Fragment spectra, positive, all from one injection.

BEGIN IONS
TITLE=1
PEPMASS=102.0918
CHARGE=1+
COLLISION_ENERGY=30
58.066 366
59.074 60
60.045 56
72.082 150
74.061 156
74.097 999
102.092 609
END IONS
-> The ion is C5H12NO+. Retention time: 13.5 min.

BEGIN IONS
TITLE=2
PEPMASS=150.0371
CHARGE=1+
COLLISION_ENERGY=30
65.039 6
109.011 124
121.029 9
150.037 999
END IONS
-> The ion is C8H8NS+. Class: Benzothiazoles. Retention time: 13.5 min.

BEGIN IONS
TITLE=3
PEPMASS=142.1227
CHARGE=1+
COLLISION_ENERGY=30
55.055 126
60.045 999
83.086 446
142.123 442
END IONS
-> Likely formula C8H15NO ([M+H]+, ion C8H16NO+). Retention time: 13.5 min.
Possible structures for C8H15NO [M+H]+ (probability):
- 47% N-Cyclohexylacetamide, CC(=O)NC1CCCCC1
- 53% other

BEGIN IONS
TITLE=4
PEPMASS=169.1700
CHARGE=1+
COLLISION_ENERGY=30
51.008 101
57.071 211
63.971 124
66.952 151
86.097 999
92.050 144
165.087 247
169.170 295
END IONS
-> Main product ions: 86.097 C5H12N+, 57.071 C4H9+. The ion is C10H21N2+. Retention time: 13.5 min.

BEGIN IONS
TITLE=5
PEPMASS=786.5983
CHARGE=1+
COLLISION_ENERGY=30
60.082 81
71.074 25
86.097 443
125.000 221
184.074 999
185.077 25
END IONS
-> Peaks explained: 184.074 C5H15NO4P+, 125.000 C2H6O4P+, 86.097 C5H12N+. PC 36:2, C44H84NO8P, [M+H]+; phosphatidylcholine by its class-specific fragments. Retention time: 13.6 min.

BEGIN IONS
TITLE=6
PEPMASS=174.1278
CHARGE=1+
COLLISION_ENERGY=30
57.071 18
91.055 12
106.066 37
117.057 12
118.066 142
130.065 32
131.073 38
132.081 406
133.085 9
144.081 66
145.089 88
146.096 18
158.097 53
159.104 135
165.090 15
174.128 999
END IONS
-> Level 2: 2,2,4-Trimethyl-1,2-dihydroquinoline | C12H15N | [M+H]+ | CC1=CC(C)(C)Nc2ccccc21. (Organoheterocyclic compounds > Quinolines and derivatives). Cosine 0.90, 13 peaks. Retention time: 13.6 min.

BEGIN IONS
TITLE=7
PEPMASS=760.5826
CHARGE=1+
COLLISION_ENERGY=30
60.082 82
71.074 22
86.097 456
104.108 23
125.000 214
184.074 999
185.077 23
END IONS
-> Main product ions: 184.074 C5H15NO4P+, 86.097 C5H12N+. phosphatidylcholine; PC 34:1; C42H82NO8P; [M+H]+. Retention time: 13.6 min.

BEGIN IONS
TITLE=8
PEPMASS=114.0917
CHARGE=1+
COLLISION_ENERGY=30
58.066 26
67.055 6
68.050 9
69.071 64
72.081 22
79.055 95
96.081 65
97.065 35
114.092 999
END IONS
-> Neutral formula C6H11NO ([M+H]+); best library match Caprolactam, SMILES O=C1CCCCCN1. The isomer Cyclohexanone oxime (ON=C1CCCCC1) fits about as well. (Organoheterocyclic compounds > Lactams). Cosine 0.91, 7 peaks. Retention time: 13.6 min.

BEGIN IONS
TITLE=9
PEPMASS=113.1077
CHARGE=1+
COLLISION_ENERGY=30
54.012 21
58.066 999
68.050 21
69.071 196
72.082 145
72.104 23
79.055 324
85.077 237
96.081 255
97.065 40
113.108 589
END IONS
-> Likely formula C6H12N2 ([M+H]+, ion C6H13N2+). Retention time: 13.6 min.

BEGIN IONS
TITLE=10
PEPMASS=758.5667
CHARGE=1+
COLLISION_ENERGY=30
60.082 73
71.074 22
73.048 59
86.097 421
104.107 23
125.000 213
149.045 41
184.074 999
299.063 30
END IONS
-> Lipid: PC 34:2 (C42H80NO8P, [M+H]+). Retention time: 13.6 min.

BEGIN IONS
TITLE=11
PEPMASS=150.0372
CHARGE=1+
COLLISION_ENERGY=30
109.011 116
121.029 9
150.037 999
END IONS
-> The ion is C8H8NS+. Class: Benzothiazoles. Retention time: 13.6 min.

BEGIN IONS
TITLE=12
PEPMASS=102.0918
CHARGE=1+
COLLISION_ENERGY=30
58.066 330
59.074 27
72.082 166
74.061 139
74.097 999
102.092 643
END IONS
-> The ion is C5H12NO+. Retention time: 13.6 min.

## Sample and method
Sample origin: Homo sapiens
MS platform: Thermo Q Exactive Orbitrap
Time: 24 h
Material: cultured cells
Method: positive mode, reversed phase
Strain: T24 bladder cancer cell line
Run details: sample source: T24 cells; treatment: Hypoxia plus glucose restriction
Data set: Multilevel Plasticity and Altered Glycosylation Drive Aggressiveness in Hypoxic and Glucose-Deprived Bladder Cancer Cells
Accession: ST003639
